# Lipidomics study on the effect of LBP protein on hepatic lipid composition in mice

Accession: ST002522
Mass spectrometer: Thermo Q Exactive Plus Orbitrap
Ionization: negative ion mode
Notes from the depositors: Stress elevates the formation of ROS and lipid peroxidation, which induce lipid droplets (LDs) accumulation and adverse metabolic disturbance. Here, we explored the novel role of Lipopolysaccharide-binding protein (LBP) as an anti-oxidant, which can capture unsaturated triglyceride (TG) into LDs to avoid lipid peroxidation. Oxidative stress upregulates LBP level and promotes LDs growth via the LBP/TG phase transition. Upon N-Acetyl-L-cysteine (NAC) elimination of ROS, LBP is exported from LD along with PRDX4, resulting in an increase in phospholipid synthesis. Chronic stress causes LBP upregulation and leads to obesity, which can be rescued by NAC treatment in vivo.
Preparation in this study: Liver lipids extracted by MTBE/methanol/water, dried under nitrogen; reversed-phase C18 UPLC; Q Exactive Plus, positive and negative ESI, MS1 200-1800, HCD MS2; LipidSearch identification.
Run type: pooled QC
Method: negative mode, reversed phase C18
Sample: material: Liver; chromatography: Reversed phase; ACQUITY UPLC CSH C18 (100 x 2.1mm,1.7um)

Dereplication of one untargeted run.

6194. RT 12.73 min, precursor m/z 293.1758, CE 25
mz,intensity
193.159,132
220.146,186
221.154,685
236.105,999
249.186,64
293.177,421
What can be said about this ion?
Ion formula C17H25O4-; adduct and structure open. Confidence 1.00.
Peak formulas, by exact mass: 293.177 C17H25O4- (precursor); 249.186 C16H25O2-; 236.105 C13H16O4-•; 221.154 C14H21O2-; 220.146 C14H20O2-•; 193.159 C13H21O-

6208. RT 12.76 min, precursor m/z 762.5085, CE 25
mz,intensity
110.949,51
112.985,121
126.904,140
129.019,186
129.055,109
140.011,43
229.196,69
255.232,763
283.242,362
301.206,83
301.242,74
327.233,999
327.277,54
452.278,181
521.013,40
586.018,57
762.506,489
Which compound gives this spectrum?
[M-H]- of PE 16:0_22:6, C43H74NO8P (rule-based lipid annotation).
Peak formulas, by exact mass: 762.506 C43H73NO8P- (precursor); 452.278 C21H43NO7P-; 327.233 C22H31O2-; 283.242 C21H31-; 255.232 C16H31O2-; 229.196 C17H25-; 140.011 C2H7NO4P-; 129.055 C6H9O3-; 129.019 C5H5O4-

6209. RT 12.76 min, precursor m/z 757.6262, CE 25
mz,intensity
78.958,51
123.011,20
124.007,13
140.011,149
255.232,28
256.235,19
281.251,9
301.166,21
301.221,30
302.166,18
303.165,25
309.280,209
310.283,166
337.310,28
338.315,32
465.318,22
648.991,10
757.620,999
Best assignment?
Unknown.

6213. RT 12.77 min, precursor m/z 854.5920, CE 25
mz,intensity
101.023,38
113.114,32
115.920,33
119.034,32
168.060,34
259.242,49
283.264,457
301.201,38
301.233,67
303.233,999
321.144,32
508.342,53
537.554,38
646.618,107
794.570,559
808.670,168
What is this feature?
Level 3: PC 18:0_20:4 | C46H84NO8P | [M+HCOO]-.
Peak formulas, by exact mass: 794.570 C45H81NO8P-; 303.233 C20H31O2-; 283.264 C18H35O2-; 259.242 C19H31-

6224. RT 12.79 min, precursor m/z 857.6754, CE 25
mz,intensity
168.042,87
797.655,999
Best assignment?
Fragments are those of a sphingomyelin. Mass fits SM 42:2;O2, C47H93N2O6P, as [M+HCOO]-. Only the total of carbons and double bonds is known.
Peak formulas, by exact mass: 797.655 C46H90N2O6P-; 168.042 C4H11NO4P-

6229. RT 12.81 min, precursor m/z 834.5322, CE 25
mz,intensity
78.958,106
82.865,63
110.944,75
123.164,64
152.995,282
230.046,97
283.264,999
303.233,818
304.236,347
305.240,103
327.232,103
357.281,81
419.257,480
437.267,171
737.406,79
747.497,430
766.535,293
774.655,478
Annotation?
phosphatidylserine; PS 18:0_22:6; C46H78NO10P; [M-H]-.
Peak formulas, by exact mass: 747.497 C43H72O8P-; 437.267 C21H42O7P-; 419.257 C21H40O6P-; 327.232 C22H31O2-; 303.233 C20H31O2-; 283.264 C18H35O2-; 230.046 C12H8NO4-; 152.995 C3H6O5P-

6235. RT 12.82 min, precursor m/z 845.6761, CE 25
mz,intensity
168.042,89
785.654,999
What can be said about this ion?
Ion C47H94N2O8P-, likely [M+HCOO]- of C46H93N2O6P; structure open. Likely class: Sphingolipids. Confidence 0.91.
Peak formulas, by exact mass: 785.654 C45H90N2O6P-; 168.042 C4H11NO4P-

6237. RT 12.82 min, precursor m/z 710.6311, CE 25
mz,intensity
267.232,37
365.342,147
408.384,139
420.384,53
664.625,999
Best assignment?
Ion formula C43H84NO6-; adduct and structure open. Likely class: Sphingolipids. Confidence 1.00.
Peak formulas, by exact mass: 664.625 C42H82NO4-; 420.384 C27H50NO2-; 408.384 C26H50NO2-; 365.342 C24H45O2-

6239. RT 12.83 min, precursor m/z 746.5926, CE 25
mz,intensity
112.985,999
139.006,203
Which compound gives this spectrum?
Ion formula C43H81NNaO7-; adduct and structure open. This ion alone may not settle the call. Confidence 0.98.
Peak formulas, by exact mass: 112.985 C2H2NaO4-

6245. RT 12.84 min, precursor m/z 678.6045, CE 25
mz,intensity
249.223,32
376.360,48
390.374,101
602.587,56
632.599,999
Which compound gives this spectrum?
Ion formula C42H80NO5-; adduct and structure open. Confidence 1.00.
Peak formulas, by exact mass: 632.599 C41H78NO3-; 602.587 C40H76NO2-; 390.374 C26H48NO-

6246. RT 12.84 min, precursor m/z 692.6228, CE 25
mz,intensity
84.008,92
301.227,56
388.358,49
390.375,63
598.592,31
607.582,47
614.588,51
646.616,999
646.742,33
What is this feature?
Ion formula C43H82NO5-; adduct and structure open. Confidence 1.00.
Peak formulas, by exact mass: 646.616 C42H80NO3-; 614.588 C41H76NO2-; 390.375 C26H48NO-; 388.358 C26H46NO-

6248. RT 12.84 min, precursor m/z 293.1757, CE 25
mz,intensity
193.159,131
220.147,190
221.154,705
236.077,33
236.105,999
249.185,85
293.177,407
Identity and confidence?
Ion formula C17H25O4-; adduct and structure open. Confidence 1.00.
Peak formulas, by exact mass: 293.177 C17H25O4- (precursor); 249.185 C16H25O2-; 236.105 C13H16O4-•; 221.154 C14H21O2-; 220.147 C14H20O2-•; 193.159 C13H21O-

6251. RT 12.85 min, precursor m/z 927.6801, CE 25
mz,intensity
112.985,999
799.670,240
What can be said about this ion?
Ion formula C49H97N2NaO10P-; adduct and structure open. This ion alone may not settle the call. Confidence 0.97.
Peak formulas, by exact mass: 799.670 C46H92N2O6P-; 112.985 C2H2NaO4-

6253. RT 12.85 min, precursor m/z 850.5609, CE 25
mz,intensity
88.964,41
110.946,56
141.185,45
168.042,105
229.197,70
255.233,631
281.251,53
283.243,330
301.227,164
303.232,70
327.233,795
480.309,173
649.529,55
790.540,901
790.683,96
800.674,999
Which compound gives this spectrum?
Lipid: PC 16:0_22:6 (C46H80NO8P, [M+HCOO]-). Double-bond positions are not determined.
Peak formulas, by exact mass: 790.540 C45H77NO8P-; 480.309 C23H47NO7P-; 327.233 C22H31O2-; 283.243 C21H31-; 255.233 C16H31O2-; 229.197 C17H25-; 168.042 C4H11NO4P-

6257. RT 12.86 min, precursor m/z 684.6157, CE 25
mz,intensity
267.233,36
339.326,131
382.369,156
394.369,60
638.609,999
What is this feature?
Ion formula C41H82NO6-; adduct and structure open. Confidence 1.00.
Peak formulas, by exact mass: 638.609 C40H80NO4-; 394.369 C25H48NO2-; 382.369 C24H48NO2-; 339.326 C22H43O2-

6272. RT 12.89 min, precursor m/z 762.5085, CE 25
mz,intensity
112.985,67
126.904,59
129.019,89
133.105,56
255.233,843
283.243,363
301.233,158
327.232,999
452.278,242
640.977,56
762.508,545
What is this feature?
Ion C43H73NO8P-, likely [M-H]- of C43H74NO8P; structure open. Confidence 0.98.
Peak formulas, by exact mass: 762.508 C43H73NO8P- (precursor); 452.278 C21H43NO7P-; 327.232 C22H31O2-; 283.243 C21H31-; 255.233 C16H31O2-; 129.019 C5H5O4-

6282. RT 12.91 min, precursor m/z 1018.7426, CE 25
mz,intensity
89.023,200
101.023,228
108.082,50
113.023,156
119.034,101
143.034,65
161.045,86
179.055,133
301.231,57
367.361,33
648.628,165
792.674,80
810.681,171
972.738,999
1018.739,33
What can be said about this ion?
Ion formula C55H104NO15-; adduct and structure open. Confidence 0.99.
Peak formulas, by exact mass: 1018.739 C55H104NO15- (precursor); 972.738 C54H102NO13-; 810.681 C48H92NO8-; 792.674 C48H90NO7-; 648.628 C42H82NO3-; 179.055 C6H11O6-; 161.045 C6H9O5-; 143.034 C6H7O4-; 113.023 C5H5O3-; 108.082 C7H10N-

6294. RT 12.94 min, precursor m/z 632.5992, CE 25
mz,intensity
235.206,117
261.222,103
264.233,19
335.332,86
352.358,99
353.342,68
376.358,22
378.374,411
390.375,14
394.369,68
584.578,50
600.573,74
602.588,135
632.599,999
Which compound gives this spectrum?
Ion formula C41H78NO3-; adduct and structure open. Likely class: Fatty Acyls. Confidence 1.00.
Peak formulas, by exact mass: 632.599 C41H78NO3- (precursor); 602.588 C40H76NO2-; 600.573 C40H74NO2-; 584.578 C40H74NO-; 394.369 C25H48NO2-; 378.374 C25H48NO-; 376.358 C25H46NO-; 353.342 C23H45O2-; 352.358 C23H46NO-; 335.332 C23H43O-; 264.233 C17H30NO-; 261.222 C18H29O-; 235.206 C16H27O-

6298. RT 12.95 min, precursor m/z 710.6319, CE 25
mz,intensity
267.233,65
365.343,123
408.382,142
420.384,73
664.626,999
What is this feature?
Ion formula C43H84NO6-; adduct and structure open. Confidence 1.00.
Peak formulas, by exact mass: 664.626 C42H82NO4-; 420.384 C27H50NO2-; 365.343 C24H45O2-; 267.233 C17H31O2-

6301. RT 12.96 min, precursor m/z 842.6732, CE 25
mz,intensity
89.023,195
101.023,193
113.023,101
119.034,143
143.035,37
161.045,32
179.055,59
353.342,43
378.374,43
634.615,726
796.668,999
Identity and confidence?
Ion formula C48H92NO10-; adduct and structure open. Confidence 0.99.
Peak formulas, by exact mass: 796.668 C47H90NO8-; 634.615 C41H80NO3-; 378.374 C25H48NO-; 353.342 C23H45O2-; 179.055 C6H11O6-; 119.034 C4H7O4-; 113.023 C5H5O3-; 101.023 C4H5O3-

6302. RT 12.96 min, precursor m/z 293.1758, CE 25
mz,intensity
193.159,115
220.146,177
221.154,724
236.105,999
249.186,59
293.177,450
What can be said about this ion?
Ion formula C17H25O4-; adduct and structure open. Confidence 1.00.
Peak formulas, by exact mass: 293.177 C17H25O4- (precursor); 249.186 C16H25O2-; 236.105 C13H16O4-•; 221.154 C14H21O2-; 220.146 C14H20O2-•; 193.159 C13H21O-

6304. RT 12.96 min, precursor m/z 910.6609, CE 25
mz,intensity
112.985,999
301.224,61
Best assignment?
Ion formula C49H93NNaO12-; adduct and structure open. This ion alone may not settle the call. Confidence 0.96.
Peak formulas, by exact mass: 112.985 C2H2NaO4-

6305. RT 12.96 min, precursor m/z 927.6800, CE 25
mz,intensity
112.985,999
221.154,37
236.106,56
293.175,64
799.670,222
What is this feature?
Ion formula C49H97N2NaO10P-; adduct and structure open. This ion alone may not settle the call. Confidence 0.97.
Peak formulas, by exact mass: 799.670 C46H92N2O6P-; 293.175 C17H25O4-; 112.985 C2H2NaO4-

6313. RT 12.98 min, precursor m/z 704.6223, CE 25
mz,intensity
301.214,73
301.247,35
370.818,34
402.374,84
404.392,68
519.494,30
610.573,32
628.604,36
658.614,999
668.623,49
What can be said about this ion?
Ion formula C44H82NO5-; adduct and structure open. Confidence 1.00.
Peak formulas, by exact mass: 658.614 C43H80NO3-; 402.374 C27H48NO-

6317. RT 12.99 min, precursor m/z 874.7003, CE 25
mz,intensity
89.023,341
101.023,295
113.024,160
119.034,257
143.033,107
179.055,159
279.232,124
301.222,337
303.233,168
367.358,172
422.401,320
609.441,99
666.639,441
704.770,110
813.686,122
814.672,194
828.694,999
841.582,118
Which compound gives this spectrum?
Ion formula C49H96NO11-; adduct and structure open. Confidence 0.92.
Peak formulas, by exact mass: 828.694 C48H94NO9-; 666.639 C42H84NO4-; 422.401 C27H52NO2-; 367.358 C24H47O2-; 303.233 C20H31O2-; 119.034 C4H7O4-; 113.024 C5H5O3-

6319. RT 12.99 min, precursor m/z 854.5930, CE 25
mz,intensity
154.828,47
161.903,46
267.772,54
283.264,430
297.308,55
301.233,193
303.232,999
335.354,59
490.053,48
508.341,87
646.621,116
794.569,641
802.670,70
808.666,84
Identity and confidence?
Lipid: PC 18:0_20:4 (C46H84NO8P, [M+HCOO]-).
Peak formulas, by exact mass: 794.569 C45H81NO8P-; 508.341 C25H51NO7P-; 303.232 C20H31O2-; 283.264 C18H35O2-

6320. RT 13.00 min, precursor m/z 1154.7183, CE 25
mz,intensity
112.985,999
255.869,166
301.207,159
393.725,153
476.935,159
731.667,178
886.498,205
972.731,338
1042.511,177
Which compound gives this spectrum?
Unknown.

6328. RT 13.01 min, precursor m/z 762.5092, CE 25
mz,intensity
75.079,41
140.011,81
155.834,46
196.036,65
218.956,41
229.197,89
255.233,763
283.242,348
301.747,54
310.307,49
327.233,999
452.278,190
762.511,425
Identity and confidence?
PE 16:0_22:6, C43H74NO8P, [M-H]-; phosphatidylethanolamine by its class-specific fragments. Double-bond positions are not determined.
Peak formulas, by exact mass: 762.511 C43H73NO8P- (precursor); 452.278 C21H43NO7P-; 327.233 C22H31O2-; 283.242 C21H31-; 255.233 C16H31O2-; 229.197 C17H25-; 140.011 C2H7NO4P-

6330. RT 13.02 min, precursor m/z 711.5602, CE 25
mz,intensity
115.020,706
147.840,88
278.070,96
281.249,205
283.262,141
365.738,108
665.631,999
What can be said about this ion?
No annotation.
